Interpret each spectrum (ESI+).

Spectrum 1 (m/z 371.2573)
371.2574 ... 100.0 = C24H35O3+ (precursor)
353.2470 ... 83.1 = C24H33O2+ (loss of H2O)
335.2361 ... 30.1 = C24H31O+ (loss of 2 H2O)
354.2497 ... 20.4
355.2619 ... 14.2
133.1001 ... 9.9 = C10H13+
229.1564 ... 7.3 = C16H21O+ (loss of C8H14O2)
336.2399 ... 6.7
259.1679 ... 5.8 = C17H23O2+ (loss of C7H12O)
317.2281 ... 5.5 = C24H29+ (loss of 3 H2O)
245.1494 ... 5.3 = C16H21O2+ (loss of C8H14O)
227.1410 ... 5.1 = C16H19O+ (loss of C8H16O2)
185.1315 ... 4.8 = C14H17+ (loss of C10H18O3)
199.1482 ... 4.7 = C15H19+ (loss of C9H16O3)
Annotation: Ion formula C24H35O3+; adduct and structure open. Class: Steroids and steroid derivatives. Retention 250 s.

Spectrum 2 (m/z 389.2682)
353.2474 ... 100.0 = C24H33O2+ (loss of 2 H2O)
371.2566 ... 75.8 = C24H35O3+ (loss of H2O)
335.2370 ... 36.6 = C24H31O+ (loss of 3 H2O)
354.2495 ... 21.5
372.2601 ... 20.1
355.2619 ... 15.2
336.2396 ... 8.6
227.1417 ... 8.3 = C16H19O+ (loss of C8H18O3)
389.2667 ... 8.2 = C24H37O4+ (precursor)
283.2079 ... 7.6
145.0979 ... 6.9
183.1158 ... 6.8 = C14H15+
223.1468 ... 6.6
211.1447 ... 6.6 = C16H19+ (loss of C8H18O4)
Annotation: Ion formula C24H37O4+; adduct and structure open. Class: Steroids and steroid derivatives. Possibly formed in the source. Retention 251 s.

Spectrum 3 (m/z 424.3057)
371.2559 ... 100.0 = C24H35O3+ (loss of 2 H2O + NH3)
353.2459 ... 61.3 = C24H33O2+ (loss of H9NO3)
424.3057 ... 50.8 = C24H42NO5+ (precursor)
355.2558 ... 28.3
335.2391 ... 20.9
117.0924 ... 18.3
372.2605 ... 17.3
387.2548 ... 12.1
373.2719 ... 12.0
119.0834 ... 10.8 = C9H11+
211.1462 ... 10.3 = C16H19+
131.0853 ... 10.2 = C10H11+
159.1165 ... 8.3 = C12H15+
343.2651 ... 8.1 = C23H35O2+ (loss of CH7NO3)
Annotation: Ion formula C24H42NO5+; adduct and structure open. Class: Steroids and steroid derivatives. Retention 251 s.
Possible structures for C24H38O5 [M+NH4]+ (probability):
  3-alpha-7-beta-12-keto, CC(CCC(=O)O)C1CCC2C3C(O)CC4CC(O)CCC4(C)C3CC(=O)C12C (10%)
  7-Ketodeoxycholic acid, CC(CCC(=O)O)C1CCC2C3C(=O)CC4CC(O)CCC4(C)C3CC(O)C12C (9%)
  3beta,7alpha,12alpha-Trihydroxychol-5-en-24-oic Acid, CC(CCC(=O)O)C1CCC2C3C(O)C=C4CC(O)CCC4(C)C3CC(O)C12C (4%)
  not listed (77%)

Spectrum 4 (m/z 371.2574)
355.2627 ... 100.0
371.2579 ... 30.3 = C24H35O3+ (precursor)
353.2457 ... 14.6 = C24H33O2+ (loss of H2O)
213.1635 ... 11.2 = C16H21+ (loss of C8H14O3)
356.2677 ... 10.6
335.2358 ... 9.5 = C24H31O+ (loss of 2 H2O)
245.1528 ... 8.2 = C16H21O2+ (loss of C8H14O)
337.2513 ... 7.2
133.0992 ... 6.9 = C10H13+
145.0994 ... 6.2 = C11H13+
247.1681 ... 6.0 = C16H23O2+ (loss of C8H12O)
159.1170 ... 5.6 = C12H15+
199.1474 ... 5.5 = C15H19+ (loss of C9H16O3)
261.1835 ... 5.5 = C17H25O2+ (loss of C7H10O)
Annotation: Level 3: related to the [M+H-2H2O]+ ion of 6a,12a-Dihydroxylithocholic acid, CC(CCC(=O)O)C1CCC2C3CC(O)C4CC(O)CCC4(C)C3CC(O)C12C, with -H2 (-2.0157 Da). That gives C24H35O3+. The scaffold is a hypothesis. Possibly an in-source product of scan 2. Retention 251 s.

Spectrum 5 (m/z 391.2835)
355.2614 ... 100.0 = C24H35O2+ (loss of 2 H2O)
373.2729 ... 34.8 = C24H37O3+ (loss of H2O)
356.2662 ... 23.2
337.2537 ... 16.3 = C24H33O+ (loss of 3 H2O)
353.2463 ... 14.6
371.2556 ... 8.3
213.1606 ... 6.4 = C16H21+ (loss of C8H18O4)
391.2841 ... 5.7 = C24H39O4+ (precursor)
147.1161 ... 5.6 = C11H15+
374.2777 ... 5.0
159.1144 ... 4.9 = C12H15+
175.1488 ... 4.5 = C13H19+
161.1315 ... 4.2 = C12H17+
335.2344 ... 4.2
Annotation: Ion formula C24H39O4+; adduct and structure open. Class: Steroids and steroid derivatives. Possibly formed in the source. Retention 252 s.

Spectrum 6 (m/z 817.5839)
355.2623 ... 100.0 = C24H35O2+
373.2718 ... 59.7 = C24H37O3+
356.2670 ... 23.5
374.2756 ... 16.1
391.2813 ... 13.9 = C24H39O4+
337.2514 ... 7.4 = C24H33O+
817.5815 ... 6.1 = C48H81O10+ (precursor)
213.1610 ... 5.9 = C16H21+
357.2680 ... 5.3
392.2857 ... 5.2
799.5701 ... 5.0 = C48H79O9+ (loss of H2O)
375.2826 ... 4.9
781.5478 ... 4.1 = C48H77O8+ (loss of 2 H2O)
389.2715 ... 3.8
Annotation: Ion formula C48H81O10+; adduct and structure open. Class: Steroids and steroid derivatives. Retention 252 s.
Possible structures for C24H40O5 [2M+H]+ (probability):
  cholic acid, CC(CCC(=O)O)C1CCC2C3C(O)CC4CC(O)CCC4(C)C3CC(O)C12C (30%)
  not listed (70%)

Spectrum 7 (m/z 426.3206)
355.2604 ... 100.0 = C24H35O2+ (loss of H9NO3)
373.2772 ... 36.2
371.2599 ... 22.5
356.2609 ... 19.9
391.2920 ... 13.1
117.0868 ... 10.8
353.2460 ... 10.7
175.1327 ... 9.8 = C9H19O3+
424.2819 ... 9.3
147.1203 ... 9.2
335.2400 ... 8.3
354.2508 ... 8.2
207.1337 ... 7.9
171.1116 ... 6.5
Annotation: Ion formula C24H44NO5+; adduct and structure open. Class: Steroids and steroid derivatives. Retention 253 s.

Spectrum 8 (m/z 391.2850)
355.2622 ... 100.0 = C24H35O2+ (loss of 2 H2O)
356.2662 ... 34.6
373.2716 ... 26.0 = C24H37O3+ (loss of H2O)
371.2591 ... 11.6
337.2523 ... 11.4 = C24H33O+ (loss of 3 H2O)
391.2868 ... 6.9
241.1959 ... 6.8 = C18H25+ (loss of C6H14O4)
354.2533 ... 6.7
372.2641 ... 6.7
374.2784 ... 6.2
353.2489 ... 6.0
145.0992 ... 5.7 = C11H13+
173.1314 ... 5.5 = C13H17+
149.0931 ... 5.2
Annotation: Ion formula C24H39O4+; adduct and structure open. Class: Steroids and steroid derivatives. Possibly formed in the source. Retention 253 s.

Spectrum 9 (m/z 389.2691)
389.2675 ... 100.0 = C24H37O4+ (precursor)
371.2571 ... 64.6 = C24H35O3+ (loss of H2O)
353.2462 ... 46.2 = C24H33O2+ (loss of 2 H2O)
372.2628 ... 13.9
355.2606 ... 13.9
335.2369 ... 11.0 = C24H31O+ (loss of 3 H2O)
354.2527 ... 10.6
159.1169 ... 6.5 = C12H15+
209.1308 ... 6.2 = C16H17+ (loss of C8H20O4)
259.1643 ... 6.2
185.1344 ... 5.9
317.2255 ... 5.8 = C24H29+ (loss of H8O4)
373.2682 ... 5.7
133.0992 ... 5.6 = C10H13+
Annotation: Ion formula C24H37O4+; adduct and structure open. Class: Steroids and steroid derivatives. Possibly formed in the source. Retention 254 s.

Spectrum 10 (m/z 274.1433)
274.1423 ... 100.0 = C16H20NO3+ (precursor)
189.0544 ... 55.8 = C11H9O3+ (loss of C5H11N)
115.0531 ... 18.8 = C9H7+ (loss of C7H13NO3)
123.0432 ... 16.3 = C7H7O2+ (loss of C9H13NO)
161.0601 ... 11.1 = C10H9O2+ (loss of C6H11NO)
133.0628 ... 7.6 = C9H9O+ (loss of C7H11NO2)
190.0572 ... 6.4
147.0425 ... 6.3 = C9H7O2+ (loss of C7H13NO)
171.0446 ... 5.3 = C11H7O2+ (loss of C5H13NO)
151.1001 ... 4.3
86.0953 ... 3.9 = C5H12N+ (loss of C11H8O3)
246.1505 ... 3.5
143.0476 ... 3.4 = C10H7O+ (loss of C6H13NO2)
272.1297 ... 2.9
Annotation: Ion formula C16H20NO3+; adduct and structure open. Retention 254 s.

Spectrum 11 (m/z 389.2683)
389.2680 ... 100.0 = C24H37O4+ (precursor)
371.2579 ... 75.4 = C24H35O3+ (loss of H2O)
353.2469 ... 56.0 = C24H33O2+ (loss of 2 H2O)
372.2610 ... 20.5
335.2366 ... 15.6 = C24H31O+ (loss of 3 H2O)
354.2489 ... 13.3
159.1153 ... 4.8 = C12H15+
229.1562 ... 4.7 = C16H21O+ (loss of C8H16O3)
147.1153 ... 4.2 = C11H15+
227.1420 ... 4.2 = C16H19O+ (loss of C8H18O3)
336.2424 ... 4.2
225.1629 ... 3.9 = C17H21+ (loss of C7H16O4)
145.0996 ... 3.8 = C11H13+
175.1124 ... 3.7 = C12H15O+
Annotation: Ion formula C24H37O4+; adduct and structure open. Class: Steroids and steroid derivatives. Possibly formed in the source. Retention 255 s.

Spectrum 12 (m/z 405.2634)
387.2523 ... 100.0 = C24H35O4+ (loss of H2O)
369.2410 ... 97.0 = C24H33O3+ (loss of 2 H2O)
351.2311 ... 88.2 = C24H31O2+ (loss of 3 H2O)
323.2351 ... 45.1 = C23H31O+ (loss of CH6O4)
371.2591 ... 33.1
305.2271 ... 31.3
389.2689 ... 23.9
388.2562 ... 23.5
353.2467 ... 21.4
370.2466 ... 18.8
352.2362 ... 18.7
405.2648 ... 15.5 = C24H37O5+ (precursor)
197.1312 ... 14.5 = C15H17+
211.1483 ... 12.7 = C16H19+ (loss of C8H18O5)
Annotation: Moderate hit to 3a-7,12-diketo-cholanic-acid, CC(CCC(=O)O)C1CCC2C3C(=O)CC4CC(O)CCC4(C)C3CC(=O)C12C; C24H36O5 as [M+H]+. The formula is firmer than the structure. Compound class: Steroids and steroid derivatives. Retention 255 s.

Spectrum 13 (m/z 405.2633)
387.2525 ... 100.0 = C24H35O4+ (loss of H2O)
369.2419 ... 86.8 = C24H33O3+ (loss of 2 H2O)
351.2303 ... 79.6 = C24H31O2+ (loss of 3 H2O)
323.2355 ... 29.4 = C23H31O+ (loss of CH6O4)
388.2559 ... 21.9
305.2256 ... 20.4 = C23H29+ (loss of CH8O5)
370.2462 ... 19.6
352.2333 ... 19.1
405.2614 ... 15.1 = C24H37O5+ (precursor)
371.2575 ... 11.1
197.1310 ... 10.8 = C15H17+
389.2639 ... 10.0
333.2204 ... 8.8 = C24H29O+ (loss of H8O4)
353.2457 ... 8.2
Annotation: C24H36O5, [M+H]+: 3a-7,12-diketo-cholanic-acid or an isomer (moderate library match). CC(CCC(=O)O)C1CCC2C3C(=O)CC4CC(O)CCC4(C)C3CC(=O)C12C. Compound class: Lipids and lipid-like molecules > Steroids and steroid derivatives. Retention 256 s.

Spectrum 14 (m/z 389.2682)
389.2676 ... 100.0 = C24H37O4+ (precursor)
371.2593 ... 68.0 = C24H35O3+ (loss of H2O)
353.2470 ... 55.4 = C24H33O2+ (loss of 2 H2O)
335.2366 ... 23.8 = C24H31O+ (loss of 3 H2O)
351.2293 ... 14.4
372.2599 ... 12.3
369.2480 ... 11.3
159.1170 ... 10.4 = C12H15+
354.2523 ... 9.6
305.2261 ... 7.7 = C23H29+ (loss of CH8O4)
145.0997 ... 7.7 = C11H13+
317.2236 ... 7.5 = C24H29+ (loss of H8O4)
209.1339 ... 6.6
227.1435 ... 6.4 = C16H19O+ (loss of C8H18O3)
Annotation: Ion formula C24H37O4+; adduct and structure open. Class: Steroids and steroid derivatives. Possibly formed in the source. Retention 256 s.

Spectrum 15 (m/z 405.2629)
387.2518 ... 100.0 = C24H35O4+ (loss of H2O)
369.2410 ... 85.4 = C24H33O3+ (loss of 2 H2O)
351.2311 ... 72.8 = C24H31O2+ (loss of 3 H2O)
323.2371 ... 36.3 = C23H31O+ (loss of CH6O4)
388.2537 ... 20.8
370.2462 ... 19.2
352.2331 ... 16.5
305.2259 ... 12.6 = C23H29+ (loss of CH8O5)
405.2608 ... 11.6 = C24H37O5+ (precursor)
371.2552 ... 8.8
333.2208 ... 8.1 = C24H29O+ (loss of H8O4)
389.2683 ... 7.5
197.1312 ... 7.2 = C15H17+
324.2391 ... 7.1
Annotation: C24H36O5, seen as [M+H]+. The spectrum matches 3a-7,12-diketo-cholanic-acid, CC(CCC(=O)O)C1CCC2C3C(=O)CC4CC(O)CCC4(C)C3CC(=O)C12C (MSI level 2). Belongs to Lipids and lipid-like molecules / Steroids and steroid derivatives. Retention 257 s.

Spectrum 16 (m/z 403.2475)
367.2271 ... 100.0 = C24H31O3+ (loss of 2 H2O)
385.2356 ... 81.1 = C24H33O4+ (loss of H2O)
349.2157 ... 42.7 = C24H29O2+ (loss of 3 H2O)
339.2306 ... 39.9 = C23H31O2+ (loss of CH2O2 + H2O)
386.2381 ... 38.7
321.2200 ... 27.6 = C23H29O+ (loss of CH6O4)
368.2250 ... 23.2
257.1538 ... 21.7 = C17H21O2+ (loss of C7H14O3)
340.2352 ... 18.7
211.1468 ... 14.7 = C16H19+ (loss of C8H16O5)
351.2269 ... 12.4
183.1122 ... 10.9
161.1337 ... 10.5
149.0973 ... 10.0
Annotation: Level 3: C24H34O5 | [M+H]+ | Dehydrocholic acid or isomer | CC(CCC(=O)O)C1CCC2C3C(=O)CC4CC(=O)CCC4(C)C3CC(=O)C12C. Belongs to Steroids and steroid derivatives. Retention 261 s.

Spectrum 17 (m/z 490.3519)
490.3520 ... 100.0 = C29H48NO5+ (precursor)
430.3300 ... 59.6 = C27H44NO3+ (loss of C2H4O2)
488.3326 ... 24.0
431.3349 ... 21.9
273.2200 ... 14.7 = C19H29O+
412.3179 ... 14.4 = C27H42NO2+ (loss of C2H6O3)
161.1295 ... 13.3
472.3473 ... 9.0
255.2108 ... 8.9 = C19H27+
357.2775 ... 8.2 = C24H37O2+ (loss of C5H11NO3)
474.3312 ... 7.4
384.2970 ... 6.3
358.2804 ... 6.2
175.1099 ... 6.0 = C12H15O+
Annotation: Likely formula C29H47NO5 ([M+H]+, ion C29H48NO5+). Class: Steroids and steroid derivatives. Retention 263 s.

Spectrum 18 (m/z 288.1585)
288.1584 ... 100.0 = C17H22NO3+ (precursor)
203.0688 ... 50.3 = C12H11O3+ (loss of C5H11N)
160.0519 ... 7.2
137.0602 ... 6.5 = C8H9O2+ (loss of C9H13NO)
204.0748 ... 6.5
213.1459 ... 5.5
143.0471 ... 5.3 = C10H7O+ (loss of C7H15NO2)
171.0440 ... 5.0 = C11H7O2+ (loss of C6H15NO)
188.0459 ... 3.9
161.0594 ... 3.3 = C10H9O2+ (loss of C7H13NO)
176.0774 ... 3.3
112.0683 ... 3.2
175.0744 ... 3.1 = C11H11O2+ (loss of C6H11NO)
165.1269 ... 3.0 = C11H17O+ (loss of C6H5NO2)
Annotation: Ion formula C17H22NO3+; adduct and structure open. Class: Phenols. Retention 266 s.

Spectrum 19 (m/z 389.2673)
353.2464 ... 100.0 = C24H33O2+ (loss of 2 H2O)
389.2679 ... 76.4 = C24H37O4+ (precursor)
369.2431 ... 72.0
371.2561 ... 62.6 = C24H35O3+ (loss of H2O)
335.2375 ... 35.3 = C24H31O+ (loss of 3 H2O)
387.2523 ... 31.1
351.2316 ... 30.4
370.2452 ... 22.2
245.1531 ... 20.3 = C16H21O2+ (loss of C8H16O2)
354.2491 ... 20.2
372.2615 ... 14.1
271.1682 ... 13.4 = C18H23O2+ (loss of C6H14O2)
336.2397 ... 11.3
311.1989 ... 10.5 = C21H27O2+ (loss of C3H10O2)
Annotation: Ion formula C24H37O4+; adduct and structure open. Class: Steroids and steroid derivatives. Retention 267 s.

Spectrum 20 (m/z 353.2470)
353.2473 ... 100.0 = C24H33O2+ (precursor)
271.1669 ... 27.2 = C18H23O2+ (loss of C6H10)
245.1516 ... 25.4 = C16H21O2+ (loss of C8H12)
335.2358 ... 22.9 = C24H31O+ (loss of H2O)
253.1566 ... 20.4 = C18H21O+ (loss of C6H12O)
297.1836 ... 18.4 = C20H25O2+ (loss of C4H8)
235.1480 ... 14.9 = C18H19+ (loss of C6H14O2)
317.2263 ... 10.9 = C24H29+ (loss of 2 H2O)
145.0998 ... 10.8 = C11H13+
209.1309 ... 10.6 = C16H17+ (loss of C8H16O2)
157.0996 ... 10.4 = C12H13+ (loss of C12H20O2)
210.1380 ... 8.5
169.0986 ... 8.1 = C13H13+ (loss of C11H20O2)
143.0850 ... 7.6 = C11H11+
Annotation: Ion formula C24H33O2+; adduct and structure open. Class: Steroids and steroid derivatives. Possibly formed in the source. Retention 267 s.

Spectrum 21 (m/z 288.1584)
288.1583 ... 100.0 = C17H22NO3+ (precursor)
203.0686 ... 44.7 = C12H11O3+ (loss of C5H11N)
137.0595 ... 18.0 = C8H9O2+ (loss of C9H13NO)
153.1242 ... 10.5
160.0515 ... 9.1
115.0522 ... 8.4 = C9H7+ (loss of C8H15NO3)
112.0754 ... 6.0 = C6H10NO+ (loss of C11H12O2)
95.0850 ... 5.6 = C7H11+ (loss of C10H11NO3)
151.0965 ... 5.1
232.1211 ... 4.8
132.0561 ... 4.4
211.1327 ... 4.4 = C12H19O3+ (loss of C5H3N)
171.0482 ... 4.3
188.0803 ... 4.3
Annotation: Likely formula C17H21NO3 ([M+H]+, ion C17H22NO3+). Retention 268 s.
Possible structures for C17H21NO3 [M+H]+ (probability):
  Feruperin, COc1cc(C=CC=CC(=O)N2CCCCC2)ccc1O (20%)
  COC1=CC(C=CC=CC(=O)N2CCCCC2)=CCC1=O (in silico) (3%)
  not listed (77%)

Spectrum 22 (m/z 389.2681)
353.2468 ... 100.0 = C24H33O2+ (loss of 2 H2O)
389.2683 ... 67.8 = C24H37O4+ (precursor)
371.2571 ... 55.8 = C24H35O3+ (loss of H2O)
335.2368 ... 39.7 = C24H31O+ (loss of 3 H2O)
369.2415 ... 33.3
354.2504 ... 25.8
245.1528 ... 15.9 = C16H21O2+ (loss of C8H16O2)
351.2313 ... 13.5
271.1681 ... 13.1 = C18H23O2+ (loss of C6H14O2)
387.2521 ... 13.0
372.2600 ... 12.7
336.2390 ... 10.2
370.2457 ... 10.0
317.2255 ... 9.7 = C24H29+ (loss of H8O4)
Annotation: Ion formula C24H37O4+; adduct and structure open. Class: Steroids and steroid derivatives. Retention 268 s.

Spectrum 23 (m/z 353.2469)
353.2456 ... 100.0 = C24H33O2+ (precursor)
271.1682 ... 31.3 = C18H23O2+ (loss of C6H10)
245.1514 ... 29.0 = C16H21O2+ (loss of C8H12)
335.2360 ... 27.8 = C24H31O+ (loss of H2O)
235.1465 ... 15.6 = C18H19+ (loss of C6H14O2)
297.1852 ... 14.8 = C20H25O2+ (loss of C4H8)
143.0847 ... 14.2 = C11H11+
145.0997 ... 13.5 = C11H13+
253.1572 ... 13.4 = C18H21O+ (loss of C6H12O)
317.2252 ... 12.2 = C24H29+ (loss of 2 H2O)
209.1304 ... 10.0 = C16H17+ (loss of C8H16O2)
183.1153 ... 9.6 = C14H15+ (loss of C10H18O2)
227.1424 ... 9.3 = C16H19O+ (loss of C8H14O)
169.0998 ... 8.9 = C13H13+ (loss of C11H20O2)
Annotation: Ion formula C24H33O2+; adduct and structure open. Class: Steroids and steroid derivatives. Possibly formed in the source. Retention 268 s.

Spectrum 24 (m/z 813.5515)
353.2469 ... 100.0 = C24H33O2+
389.2682 ... 69.8 = C24H37O4+
371.2574 ... 45.6 = C24H35O3+
335.2364 ... 31.8 = C24H31O+
354.2504 ... 24.9
813.5506 ... 18.7 = C48H77O10+ (precursor)
390.2716 ... 17.3
271.1676 ... 14.5 = C18H23O2+
372.2614 ... 12.0
245.1528 ... 11.6 = C16H21O2+
317.2257 ... 8.1 = C24H29+
336.2392 ... 7.7
811.5375 ... 7.3
253.1581 ... 6.1 = C18H21O+
Annotation: Ion formula C48H77O10+; adduct and structure open. Class: Steroids and steroid derivatives. Retention 268 s.

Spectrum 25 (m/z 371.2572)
371.2578 ... 100.0 = C24H35O3+ (precursor)
353.2468 ... 89.4 = C24H33O2+ (loss of H2O)
335.2375 ... 38.7 = C24H31O+ (loss of 2 H2O)
369.2422 ... 24.6
354.2482 ... 23.5
351.2314 ... 15.5
317.2245 ... 12.5 = C24H29+ (loss of 3 H2O)
197.1308 ... 10.5 = C15H17+ (loss of C9H18O3)
145.0997 ... 10.3 = C11H13+
155.0866 ... 7.7
227.1418 ... 7.4 = C16H19O+ (loss of C8H16O2)
223.1470 ... 7.3 = C17H19+ (loss of C7H16O3)
211.1458 ... 7.1 = C16H19+ (loss of C8H16O3)
157.0993 ... 6.5 = C12H13+
Annotation: Level 3: related to the [M+H-H2O]+ ion of a known compound, CC(CCC(=O)O)C1CCC2C3CC(=O)C4CC(O)CCC4(C)C3CCC12C, with -H2 (-2.0157 Da). That gives C24H35O3+. The link is tentative. May be an in-source fragment of scan 19. Retention 268 s.

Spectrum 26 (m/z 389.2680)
353.2467 ... 100.0 = C24H33O2+ (loss of 2 H2O)
389.2676 ... 71.7 = C24H37O4+ (precursor)
371.2576 ... 52.4 = C24H35O3+ (loss of H2O)
335.2360 ... 36.9 = C24H31O+ (loss of 3 H2O)
369.2412 ... 28.9
354.2506 ... 22.9
372.2595 ... 14.0
271.1692 ... 13.8 = C18H23O2+ (loss of C6H14O2)
387.2523 ... 12.7
351.2307 ... 12.2
245.1523 ... 12.1 = C16H21O2+ (loss of C8H16O2)
370.2444 ... 9.9
317.2256 ... 8.5 = C24H29+ (loss of H8O4)
336.2392 ... 8.0
Annotation: Ion formula C24H37O4+; adduct and structure open. Class: Steroids and steroid derivatives. Retention 269 s.

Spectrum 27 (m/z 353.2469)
353.2470 ... 100.0 = C24H33O2+ (precursor)
271.1681 ... 40.7 = C18H23O2+ (loss of C6H10)
245.1525 ... 35.0 = C16H21O2+ (loss of C8H12)
335.2343 ... 29.8 = C24H31O+ (loss of H2O)
297.1840 ... 18.1 = C20H25O2+ (loss of C4H8)
235.1473 ... 17.3 = C18H19+ (loss of C6H14O2)
317.2271 ... 17.0 = C24H29+ (loss of 2 H2O)
143.0846 ... 14.6 = C11H11+
253.1572 ... 13.2 = C18H21O+ (loss of C6H12O)
157.1011 ... 13.2 = C12H13+ (loss of C12H20O2)
225.1627 ... 12.4 = C17H21+ (loss of C7H12O2)
169.0998 ... 11.4 = C13H13+ (loss of C11H20O2)
145.1004 ... 11.3 = C11H13+
285.1832 ... 11.1 = C19H25O2+ (loss of C5H8)
Annotation: Ion formula C24H33O2+; adduct and structure open. Class: Steroids and steroid derivatives. Possibly formed in the source. Retention 269 s.

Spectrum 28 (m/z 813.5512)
353.2470 ... 100.0 = C24H33O2+
389.2681 ... 67.5 = C24H37O4+
371.2580 ... 38.3 = C24H35O3+
335.2357 ... 26.7 = C24H31O+
354.2488 ... 24.9
813.5519 ... 18.9 = C48H77O10+ (precursor)
407.2792 ... 18.6 = C24H39O5+
390.2710 ... 16.7
271.1681 ... 13.5 = C18H23O2+
245.1524 ... 10.5 = C16H21O2+
372.2612 ... 9.8
369.2430 ... 9.4
405.2632 ... 7.8 = C24H37O5+
317.2264 ... 7.5 = C24H29+
Annotation: Ion formula C48H77O10+; adduct and structure open. Class: Steroids and steroid derivatives. Retention 269 s.

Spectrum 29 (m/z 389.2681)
353.2466 ... 100.0 = C24H33O2+ (loss of 2 H2O)
389.2682 ... 64.4 = C24H37O4+ (precursor)
371.2569 ... 58.4 = C24H35O3+ (loss of H2O)
335.2362 ... 33.7 = C24H31O+ (loss of 3 H2O)
369.2410 ... 22.6
354.2487 ... 18.4
387.2533 ... 14.4
372.2600 ... 13.7
271.1677 ... 12.7 = C18H23O2+ (loss of C6H14O2)
245.1528 ... 12.5 = C16H21O2+ (loss of C8H16O2)
336.2402 ... 8.6
351.2312 ... 8.4
370.2458 ... 8.0
317.2267 ... 7.7 = C24H29+ (loss of H8O4)
Annotation: Ion formula C24H37O4+; adduct and structure open. Class: Steroids and steroid derivatives. Retention 270 s.

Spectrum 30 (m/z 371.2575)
371.2552 ... 100.0 = C24H35O3+ (precursor)
353.2452 ... 69.3 = C24H33O2+ (loss of H2O)
335.2364 ... 22.9 = C24H31O+ (loss of 2 H2O)
369.2428 ... 18.4
354.2482 ... 16.4
169.1027 ... 13.5
197.1298 ... 10.4 = C15H17+ (loss of C9H18O3)
227.1374 ... 10.4
369.1844 ... 9.5
351.2310 ... 8.9
355.2596 ... 8.1
253.1552 ... 7.9 = C18H21O+ (loss of C6H14O2)
133.1005 ... 7.6 = C10H13+
209.1311 ... 7.6 = C16H17+ (loss of C8H18O3)
Annotation: Ion formula C24H35O3+; adduct and structure open. Class: Steroids and steroid derivatives. Possibly formed in the source. Retention 270 s.

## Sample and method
Species: Homo sapiens
Acquired on: maXis
Study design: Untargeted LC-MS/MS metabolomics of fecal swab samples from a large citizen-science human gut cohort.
Sample: clinical group: unhealthy (not otherwise specified); extract: 90% ethanol, resuspended in 50% methanol; material: feces
Data set: AmericanGut3K dataset
Accession: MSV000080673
